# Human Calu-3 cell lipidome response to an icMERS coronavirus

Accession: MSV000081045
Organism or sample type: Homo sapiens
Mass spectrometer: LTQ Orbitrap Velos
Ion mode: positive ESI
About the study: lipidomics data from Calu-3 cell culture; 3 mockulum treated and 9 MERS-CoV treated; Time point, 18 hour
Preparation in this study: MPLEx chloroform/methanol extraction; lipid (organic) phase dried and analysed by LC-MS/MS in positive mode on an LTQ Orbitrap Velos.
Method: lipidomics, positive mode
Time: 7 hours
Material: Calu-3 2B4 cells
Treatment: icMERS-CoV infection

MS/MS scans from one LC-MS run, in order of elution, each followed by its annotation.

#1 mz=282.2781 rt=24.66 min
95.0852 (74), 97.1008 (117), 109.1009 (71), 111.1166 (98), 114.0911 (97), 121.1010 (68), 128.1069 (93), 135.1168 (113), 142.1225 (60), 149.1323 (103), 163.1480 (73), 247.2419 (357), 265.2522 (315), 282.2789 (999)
Lipid FA 18:1 amide (C18H35NO, [M+H]+), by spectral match. Double-bond position and branching are not determined.
Assigned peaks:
  95.0852: C7H11+
  97.1008: C7H13+
  109.1009: C8H13+
  111.1166: C8H15+
  114.0911: C6H12NO+
  121.1010: C9H13+
  128.1069: C7H14NO+
  135.1168: C10H15+
  142.1225: C8H16NO+
  149.1323: C11H17+
  247.2419: C18H31+ (H2O + NH3 lost)
  265.2522: C18H33O+ (NH3 lost)
  282.2789: precursor

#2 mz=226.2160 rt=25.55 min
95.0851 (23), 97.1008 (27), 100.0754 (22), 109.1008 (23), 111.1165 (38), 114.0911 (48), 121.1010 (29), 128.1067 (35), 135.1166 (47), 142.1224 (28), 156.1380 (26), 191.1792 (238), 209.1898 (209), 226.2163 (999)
Ion formula C14H28NO+; adduct and structure open. Class: Fatty Acyls.
Assigned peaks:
  95.0851: C7H11+
  97.1008: C7H13+
  100.0754: C5H10NO+
  109.1008: C8H13+
  111.1165: C8H15+
  114.0911: C6H12NO+
  121.1010: C9H13+
  128.1067: C7H14NO+ (C7H14 lost)
  142.1224: C8H16NO+ (C6H12 lost)
  156.1380: C9H18NO+ (C5H10 lost)
  191.1792: C14H23+ (H2O + NH3 lost)
  209.1898: C14H25O+ (NH3 lost)
  226.2163: precursor

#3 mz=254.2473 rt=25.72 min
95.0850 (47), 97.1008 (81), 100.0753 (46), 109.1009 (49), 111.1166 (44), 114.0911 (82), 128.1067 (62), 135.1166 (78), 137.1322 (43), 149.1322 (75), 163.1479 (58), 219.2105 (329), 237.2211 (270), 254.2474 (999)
C16H32NO+; most likely C16H31NO as [M+H]+. No structure assigned.
Assigned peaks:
  95.0850: C7H11+
  97.1008: C7H13+
  100.0753: C5H10NO+
  109.1009: C8H13+
  111.1166: C8H15+
  114.0911: C6H12NO+
  128.1067: C7H14NO+
  135.1166: C10H15+
  137.1322: C10H17+
  219.2105: C16H27+ (H2O + NH3 lost)
  237.2211: C16H29O+ (NH3 lost)
  254.2474: precursor

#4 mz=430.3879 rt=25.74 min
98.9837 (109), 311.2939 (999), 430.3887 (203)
Ion formula C25H52NO4+; adduct and structure open.
Assigned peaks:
  311.2939: C20H39O2+
  430.3887: precursor

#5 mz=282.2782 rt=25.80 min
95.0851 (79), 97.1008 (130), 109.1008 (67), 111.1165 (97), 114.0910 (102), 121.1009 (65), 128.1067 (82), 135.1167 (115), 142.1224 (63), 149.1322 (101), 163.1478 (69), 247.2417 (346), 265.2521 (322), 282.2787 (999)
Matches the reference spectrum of FA 18:1 amide: C18H35NO, ion [M+H]+. Double-bond position and branching are not determined.
Assigned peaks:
  95.0851: C7H11+
  97.1008: C7H13+
  109.1008: C8H13+
  111.1165: C8H15+
  114.0910: C6H12NO+
  121.1009: C9H13+
  128.1067: C7H14NO+
  135.1167: C10H15+
  142.1224: C8H16NO+
  149.1322: C11H17+
  247.2417: C18H31+ (H2O + NH3 lost)
  265.2521: C18H33O+ (NH3 lost)
  282.2787: precursor

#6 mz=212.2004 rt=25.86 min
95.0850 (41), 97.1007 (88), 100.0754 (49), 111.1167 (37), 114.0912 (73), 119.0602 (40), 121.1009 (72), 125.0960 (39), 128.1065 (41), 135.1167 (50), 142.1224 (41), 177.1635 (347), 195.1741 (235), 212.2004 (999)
Ion formula C13H26NO+; adduct and structure open.
Assigned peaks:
  95.0850: C7H11+
  97.1007: C7H13+
  100.0754: C5H10NO+
  111.1167: C8H15+
  114.0912: C6H12NO+ (C7H14 lost)
  125.0960: C8H13O+ (C5H13N lost)
  128.1065: C7H14NO+ (C6H12 lost)
  135.1167: C10H15+ (C3H11NO lost)
  142.1224: C8H16NO+ (C5H10 lost)
  177.1635: C13H21+ (H2O + NH3 lost)
  195.1741: C13H23O+ (NH3 lost)
  212.2004: precursor

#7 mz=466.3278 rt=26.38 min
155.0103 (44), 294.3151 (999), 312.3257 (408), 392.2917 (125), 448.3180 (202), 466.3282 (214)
C23H49NO6P+; most likely C23H48NO6P as [M+H]+. No structure assigned.
Assigned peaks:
  155.0103: C3H8O5P+
  294.3151: C20H40N+
  312.3257: C20H42NO+
  392.2917: C20H43NO4P+ (C3H6O2 lost)
  448.3180: C23H47NO5P+ (H2O lost)
  466.3282: precursor

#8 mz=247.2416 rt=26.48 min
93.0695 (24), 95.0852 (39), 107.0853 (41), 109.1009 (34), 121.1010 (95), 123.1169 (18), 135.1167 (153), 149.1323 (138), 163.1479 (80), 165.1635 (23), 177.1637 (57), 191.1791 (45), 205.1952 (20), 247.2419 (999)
Ion formula C18H31+; adduct and structure open.
Assigned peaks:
  93.0695: C7H9+
  95.0852: C7H11+
  107.0853: C8H11+
  109.1009: C8H13+
  121.1010: C9H13+
  123.1169: C9H15+
  135.1167: C10H15+
  149.1323: C11H17+ (C7H14 lost)
  163.1479: C12H19+ (C6H12 lost)
  165.1635: C12H21+ (C6H10 lost)
  177.1637: C13H21+ (C5H10 lost)
  191.1791: C14H23+ (C4H8 lost)
  205.1952: C15H25+ (C3H6 lost)
  247.2419: precursor

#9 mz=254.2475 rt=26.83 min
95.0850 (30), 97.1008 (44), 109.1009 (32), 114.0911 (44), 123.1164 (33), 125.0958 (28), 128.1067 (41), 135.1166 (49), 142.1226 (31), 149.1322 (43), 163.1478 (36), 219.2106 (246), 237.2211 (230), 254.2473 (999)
C16H32NO+; most likely C16H31NO as [M+H]+. No structure assigned.
Assigned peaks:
  95.0850: C7H11+
  97.1008: C7H13+
  109.1009: C8H13+
  114.0911: C6H12NO+
  123.1164: C9H15+
  125.0958: C8H13O+
  128.1067: C7H14NO+
  135.1166: C10H15+
  142.1226: C8H16NO+
  219.2106: C16H27+ (H2O + NH3 lost)
  237.2211: C16H29O+ (NH3 lost)
  254.2473: precursor

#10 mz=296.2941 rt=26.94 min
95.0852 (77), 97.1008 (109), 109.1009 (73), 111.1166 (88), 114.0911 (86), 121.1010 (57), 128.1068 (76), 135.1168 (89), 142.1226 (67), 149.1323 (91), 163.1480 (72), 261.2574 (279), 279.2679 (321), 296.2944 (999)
Ion formula C19H38NO+; adduct and structure open.
Assigned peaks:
  95.0852: C7H11+
  97.1008: C7H13+
  109.1009: C8H13+
  111.1166: C8H15+
  114.0911: C6H12NO+
  121.1010: C9H13+
  128.1068: C7H14NO+
  135.1168: C10H15+
  142.1226: C8H16NO+
  149.1323: C11H17+
  261.2574: C19H33+ (H2O + NH3 lost)
  279.2679: C19H35O+ (NH3 lost)
  296.2944: precursor

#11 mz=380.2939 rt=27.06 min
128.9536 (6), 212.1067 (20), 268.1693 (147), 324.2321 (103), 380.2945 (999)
C26H38NO+; most likely C26H37NO as [M+H]+. No structure assigned.
Assigned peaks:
  212.1067: C14H14NO+
  268.1693: C18H22NO+
  324.2321: C22H30NO+ (C4H8 lost)
  380.2945: precursor
Candidates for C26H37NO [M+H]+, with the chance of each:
  2-phenyl-N-(2,4,6-tritert-butylphenyl)acetamide, CC(C)(C)c1cc(C(C)(C)C)c(NC(=O)Cc2ccccc2)c(C(C)(C)C)c1, p=22%
  Cc1ccc(C(=O)Nc2c(C(C)(C)C)cc(C(C)(C)C)cc2C(C)(C)C)cc1 (in silico), p=4%
  other, p=74%

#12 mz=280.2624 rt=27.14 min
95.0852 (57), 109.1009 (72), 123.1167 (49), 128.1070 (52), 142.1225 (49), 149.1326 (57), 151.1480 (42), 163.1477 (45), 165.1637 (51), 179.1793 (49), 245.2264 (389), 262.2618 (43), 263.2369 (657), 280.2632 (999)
Ion formula C18H34NO+; adduct and structure open.
Assigned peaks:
  95.0852: C7H11+
  109.1009: C8H13+
  123.1167: C9H15+
  128.1070: C7H14NO+
  142.1225: C8H16NO+
  149.1326: C11H17+
  151.1480: C11H19+
  163.1477: C12H19+
  165.1637: C12H21+
  179.1793: C13H23+
  245.2264: C18H29+ (H2O + NH3 lost)
  263.2369: C18H31O+ (NH3 lost)
  280.2632: precursor

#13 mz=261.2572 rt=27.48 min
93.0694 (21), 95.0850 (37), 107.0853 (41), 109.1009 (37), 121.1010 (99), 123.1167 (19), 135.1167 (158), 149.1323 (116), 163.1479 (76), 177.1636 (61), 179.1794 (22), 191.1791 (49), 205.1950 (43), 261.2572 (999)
Ion formula C19H33+; adduct and structure open.
Assigned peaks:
  93.0694: C7H9+
  95.0850: C7H11+
  107.0853: C8H11+
  109.1009: C8H13+
  121.1010: C9H13+
  123.1167: C9H15+
  135.1167: C10H15+
  149.1323: C11H17+
  163.1479: C12H19+ (C7H14 lost)
  177.1636: C13H21+ (C6H12 lost)
  179.1794: C13H23+ (C6H10 lost)
  191.1791: C14H23+ (C5H10 lost)
  205.1950: C15H25+ (C4H8 lost)
  261.2572: precursor

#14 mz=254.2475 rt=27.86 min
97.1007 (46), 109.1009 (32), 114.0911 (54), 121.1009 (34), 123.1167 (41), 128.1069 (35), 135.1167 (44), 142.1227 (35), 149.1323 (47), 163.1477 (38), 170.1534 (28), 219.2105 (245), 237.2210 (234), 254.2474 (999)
C16H32NO+; most likely C16H31NO as [M+H]+. No structure assigned.
Assigned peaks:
  97.1007: C7H13+
  109.1009: C8H13+
  114.0911: C6H12NO+
  121.1009: C9H13+
  123.1167: C9H15+
  128.1069: C7H14NO+
  135.1167: C10H15+
  142.1227: C8H16NO+
  170.1534: C10H20NO+ (C6H12 lost)
  219.2105: C16H27+ (H2O + NH3 lost)
  237.2210: C16H29O+ (NH3 lost)
  254.2474: precursor

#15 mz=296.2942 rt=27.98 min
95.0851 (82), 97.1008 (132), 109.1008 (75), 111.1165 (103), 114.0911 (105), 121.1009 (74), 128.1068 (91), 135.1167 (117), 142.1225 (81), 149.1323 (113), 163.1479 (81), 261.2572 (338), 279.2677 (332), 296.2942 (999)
Ion formula C19H38NO+; adduct and structure open.
Assigned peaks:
  95.0851: C7H11+
  97.1008: C7H13+
  109.1008: C8H13+
  111.1165: C8H15+
  114.0911: C6H12NO+
  121.1009: C9H13+
  128.1068: C7H14NO+
  135.1167: C10H15+
  142.1225: C8H16NO+
  149.1323: C11H17+
  261.2572: C19H33+ (H2O + NH3 lost)
  279.2677: C19H35O+ (NH3 lost)
  296.2942: precursor

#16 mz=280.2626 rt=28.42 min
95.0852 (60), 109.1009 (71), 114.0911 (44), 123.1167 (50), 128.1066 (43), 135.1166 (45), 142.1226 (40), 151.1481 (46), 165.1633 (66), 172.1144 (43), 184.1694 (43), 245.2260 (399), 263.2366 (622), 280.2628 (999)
Ion formula C18H34NO+; adduct and structure open.
Assigned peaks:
  95.0852: C7H11+
  109.1009: C8H13+
  114.0911: C6H12NO+
  123.1167: C9H15+
  128.1066: C7H14NO+
  135.1166: C10H15+
  142.1226: C8H16NO+
  151.1481: C11H19+
  165.1633: C12H21+
  184.1694: C11H22NO+ (C7H12 lost)
  245.2260: C18H29+ (H2O + NH3 lost)
  263.2366: C18H31O+ (NH3 lost)
  280.2628: precursor

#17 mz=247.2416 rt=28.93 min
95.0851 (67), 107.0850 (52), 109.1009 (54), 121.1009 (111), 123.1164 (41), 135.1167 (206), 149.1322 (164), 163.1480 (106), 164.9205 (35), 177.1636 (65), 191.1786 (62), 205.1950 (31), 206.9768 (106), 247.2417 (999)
Ion formula C18H31+; adduct and structure open.
Assigned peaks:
  95.0851: C7H11+
  107.0850: C8H11+
  109.1009: C8H13+
  121.1009: C9H13+
  123.1164: C9H15+
  135.1167: C10H15+
  149.1322: C11H17+ (C7H14 lost)
  163.1480: C12H19+ (C6H12 lost)
  177.1636: C13H21+ (C5H10 lost)
  191.1786: C14H23+ (C4H8 lost)
  205.1950: C15H25+ (C3H6 lost)
  247.2417: precursor

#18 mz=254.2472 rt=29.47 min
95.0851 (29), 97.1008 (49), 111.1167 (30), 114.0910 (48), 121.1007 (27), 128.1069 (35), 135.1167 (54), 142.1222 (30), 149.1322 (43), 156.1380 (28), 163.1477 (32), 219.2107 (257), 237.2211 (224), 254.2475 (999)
C16H32NO+; most likely C16H31NO as [M+H]+. No structure assigned.
Assigned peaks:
  95.0851: C7H11+
  97.1008: C7H13+
  111.1167: C8H15+
  114.0910: C6H12NO+
  121.1007: C9H13+
  128.1069: C7H14NO+
  135.1167: C10H15+
  142.1222: C8H16NO+
  156.1380: C9H18NO+ (C7H14 lost)
  219.2107: C16H27+ (H2O + NH3 lost)
  237.2211: C16H29O+ (NH3 lost)
  254.2475: precursor

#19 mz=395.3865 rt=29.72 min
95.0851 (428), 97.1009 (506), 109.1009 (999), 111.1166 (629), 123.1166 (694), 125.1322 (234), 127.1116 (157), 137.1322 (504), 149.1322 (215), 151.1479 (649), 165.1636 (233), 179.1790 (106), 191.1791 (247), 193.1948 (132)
C26H51O2+; most likely C26H50O2 as [M+H]+. No structure assigned.
Assigned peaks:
  95.0851: C7H11+
  97.1009: C7H13+
  109.1009: C8H13+
  111.1166: C8H15+
  123.1166: C9H15+
  125.1322: C9H17+
  127.1116: C8H15O+
  137.1322: C10H17+
  149.1322: C11H17+
  151.1479: C11H19+
  165.1636: C12H21+
  179.1790: C13H23+
  191.1791: C14H23+
  193.1948: C14H25+

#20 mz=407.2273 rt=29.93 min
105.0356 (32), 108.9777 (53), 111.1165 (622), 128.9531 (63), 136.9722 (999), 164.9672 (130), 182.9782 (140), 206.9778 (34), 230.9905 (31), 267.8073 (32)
C20H39O4S2+; most likely C20H38O4S2 as [M+H]+. No structure assigned.
Assigned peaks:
  108.9777: C2H5OS2+
  111.1165: C8H15+
  136.9722: C3H5O2S2+
  164.9672: C4H5O3S2+
  182.9782: C4H7O4S2+
Candidates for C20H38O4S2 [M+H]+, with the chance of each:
  CCCCC(CC)COC(=O)CSSCC(=O)OCC(CC)CCCC, p=26%
  CC(C)CCCCCOC(=O)CSSCC(=O)OCCCCCC(C)C, p=12%
  octyl 2-[(2-octoxy-2-oxoethyl)disulfanyl]acetate, CCCCCCCCOC(=O)CSSCC(=O)OCCCCCCCC, p=6%
  other, p=56%

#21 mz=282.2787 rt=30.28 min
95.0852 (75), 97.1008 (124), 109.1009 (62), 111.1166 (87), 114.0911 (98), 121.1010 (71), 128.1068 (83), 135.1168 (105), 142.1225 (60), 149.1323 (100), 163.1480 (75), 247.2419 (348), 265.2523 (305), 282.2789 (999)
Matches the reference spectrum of FA 18:1 amide: C18H35NO, ion [M+H]+. The chain is known only by its carbons and double bonds.
Assigned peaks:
  95.0852: C7H11+
  97.1008: C7H13+
  109.1009: C8H13+
  111.1166: C8H15+
  114.0911: C6H12NO+
  121.1010: C9H13+
  128.1068: C7H14NO+
  135.1168: C10H15+
  142.1225: C8H16NO+
  149.1323: C11H17+
  247.2419: C18H31+ (H2O + NH3 lost)
  265.2523: C18H33O+ (NH3 lost)
  282.2789: precursor

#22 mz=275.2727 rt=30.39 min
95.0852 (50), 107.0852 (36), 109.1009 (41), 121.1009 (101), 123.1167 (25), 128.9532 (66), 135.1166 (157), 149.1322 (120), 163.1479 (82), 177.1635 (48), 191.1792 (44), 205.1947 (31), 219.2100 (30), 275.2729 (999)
Ion formula C20H35+; adduct and structure open.
Assigned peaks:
  95.0852: C7H11+
  107.0852: C8H11+
  109.1009: C8H13+
  121.1009: C9H13+
  123.1167: C9H15+
  135.1166: C10H15+
  149.1322: C11H17+
  163.1479: C12H19+
  177.1635: C13H21+ (C7H14 lost)
  191.1792: C14H23+ (C6H12 lost)
  205.1947: C15H25+ (C5H10 lost)
  219.2100: C16H27+ (C4H8 lost)
  275.2729: precursor

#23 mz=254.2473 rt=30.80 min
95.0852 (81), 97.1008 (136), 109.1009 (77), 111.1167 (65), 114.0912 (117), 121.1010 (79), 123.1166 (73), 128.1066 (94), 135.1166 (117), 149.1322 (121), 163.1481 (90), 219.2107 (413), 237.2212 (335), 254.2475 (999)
C16H32NO+; most likely C16H31NO as [M+H]+. No structure assigned. Class: Fatty Acyls.
Assigned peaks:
  95.0852: C7H11+
  97.1008: C7H13+
  109.1009: C8H13+
  111.1167: C8H15+
  114.0912: C6H12NO+
  121.1010: C9H13+
  123.1166: C9H15+
  128.1066: C7H14NO+
  135.1166: C10H15+
  219.2107: C16H27+ (H2O + NH3 lost)
  237.2212: C16H29O+ (NH3 lost)
  254.2475: precursor

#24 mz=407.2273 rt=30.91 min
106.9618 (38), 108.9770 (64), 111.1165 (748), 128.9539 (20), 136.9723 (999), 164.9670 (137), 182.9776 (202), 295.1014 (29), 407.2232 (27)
C20H39O4S2+; most likely C20H38O4S2 as [M+H]+. No structure assigned.
Assigned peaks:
  108.9770: C2H5OS2+
  111.1165: C8H15+
  136.9723: C3H5O2S2+
  164.9670: C4H5O3S2+
  182.9776: C4H7O4S2+
  407.2232: precursor
Candidates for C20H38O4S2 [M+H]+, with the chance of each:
  CCCCC(CC)COC(=O)CSSCC(=O)OCC(CC)CCCC, p=26%
  CC(C)CCCCCOC(=O)CSSCC(=O)OCCCCCC(C)C, p=12%
  octyl 2-[(2-octoxy-2-oxoethyl)disulfanyl]acetate, CCCCCCCCOC(=O)CSSCC(=O)OCCCCCCCC, p=6%
  other, p=56%

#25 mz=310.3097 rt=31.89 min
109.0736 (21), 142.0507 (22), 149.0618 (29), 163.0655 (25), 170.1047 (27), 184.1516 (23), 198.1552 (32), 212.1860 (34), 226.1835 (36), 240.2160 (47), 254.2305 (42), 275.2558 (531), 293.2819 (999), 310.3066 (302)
Ion formula C20H40NO+; adduct and structure open.
Assigned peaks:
  293.2819: C20H37O+ (NH3 lost)
  310.3066: precursor

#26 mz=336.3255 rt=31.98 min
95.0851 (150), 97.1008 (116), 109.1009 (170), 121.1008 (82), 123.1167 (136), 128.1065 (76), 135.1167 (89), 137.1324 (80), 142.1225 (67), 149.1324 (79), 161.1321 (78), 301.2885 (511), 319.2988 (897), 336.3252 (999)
Ion formula C22H42NO+; adduct and structure open.
Assigned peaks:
  95.0851: C7H11+
  97.1008: C7H13+
  109.1009: C8H13+
  121.1008: C9H13+
  123.1167: C9H15+
  128.1065: C7H14NO+
  135.1167: C10H15+
  137.1324: C10H17+
  142.1225: C8H16NO+
  149.1324: C11H17+
  161.1321: C12H17+
  301.2885: C22H37+ (H2O + NH3 lost)
  319.2988: C22H39O+ (NH3 lost)
  336.3252: precursor

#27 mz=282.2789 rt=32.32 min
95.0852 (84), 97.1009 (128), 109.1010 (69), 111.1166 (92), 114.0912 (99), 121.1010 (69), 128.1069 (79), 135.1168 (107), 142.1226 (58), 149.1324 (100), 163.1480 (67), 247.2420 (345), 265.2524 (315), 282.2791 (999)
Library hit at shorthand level: FA 18:1 amide | C18H35NO | [M+H]+.
Assigned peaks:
  95.0852: C7H11+
  97.1009: C7H13+
  109.1010: C8H13+
  111.1166: C8H15+
  114.0912: C6H12NO+
  121.1010: C9H13+
  128.1069: C7H14NO+
  135.1168: C10H15+
  142.1226: C8H16NO+
  149.1324: C11H17+
  247.2420: C18H31+ (H2O + NH3 lost)
  265.2524: C18H33O+ (NH3 lost)
  282.2791: precursor

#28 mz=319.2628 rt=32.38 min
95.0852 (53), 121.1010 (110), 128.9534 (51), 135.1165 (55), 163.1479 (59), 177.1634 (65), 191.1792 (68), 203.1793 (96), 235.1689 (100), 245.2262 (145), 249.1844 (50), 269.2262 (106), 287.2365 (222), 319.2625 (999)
Lipid FA 20:4 methyl ester (C21H34O2, [M+H]+), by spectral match.
Assigned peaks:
  95.0852: C7H11+
  121.1010: C9H13+
  135.1165: C10H15+
  163.1479: C12H19+
  177.1634: C13H21+
  191.1792: C14H23+
  203.1793: C15H23+
  235.1689: C15H23O2+ (C6H12 lost)
  245.2262: C18H29+ (C3H6O2 lost)
  249.1844: C16H25O2+ (C5H10 lost)
  269.2262: C20H29+ (CH6O2 lost)
  287.2365: C20H31O+ (CH4O lost)
  319.2625: precursor

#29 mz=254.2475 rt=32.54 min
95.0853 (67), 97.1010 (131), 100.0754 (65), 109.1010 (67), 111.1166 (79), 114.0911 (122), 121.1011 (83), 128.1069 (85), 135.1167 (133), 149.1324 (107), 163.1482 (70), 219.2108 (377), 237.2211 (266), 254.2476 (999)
C16H32NO+; most likely C16H31NO as [M+H]+. No structure assigned.
Assigned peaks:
  95.0853: C7H11+
  97.1010: C7H13+
  100.0754: C5H10NO+
  109.1010: C8H13+
  111.1166: C8H15+
  114.0911: C6H12NO+
  121.1011: C9H13+
  128.1069: C7H14NO+
  135.1167: C10H15+
  219.2108: C16H27+ (H2O + NH3 lost)
  237.2211: C16H29O+ (NH3 lost)
  254.2476: precursor

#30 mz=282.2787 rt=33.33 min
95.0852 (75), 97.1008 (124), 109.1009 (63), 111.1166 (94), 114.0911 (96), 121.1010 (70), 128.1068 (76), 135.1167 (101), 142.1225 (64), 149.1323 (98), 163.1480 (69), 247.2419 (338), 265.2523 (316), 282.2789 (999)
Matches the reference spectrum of FA 18:1 amide: C18H35NO, ion [M+H]+. Double-bond position and branching are not determined.
Assigned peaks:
  95.0852: C7H11+
  97.1008: C7H13+
  109.1009: C8H13+
  111.1166: C8H15+
  114.0911: C6H12NO+
  121.1010: C9H13+
  128.1068: C7H14NO+
  135.1167: C10H15+
  142.1225: C8H16NO+
  149.1323: C11H17+
  247.2419: C18H31+ (H2O + NH3 lost)
  265.2523: C18H33O+ (NH3 lost)
  282.2789: precursor
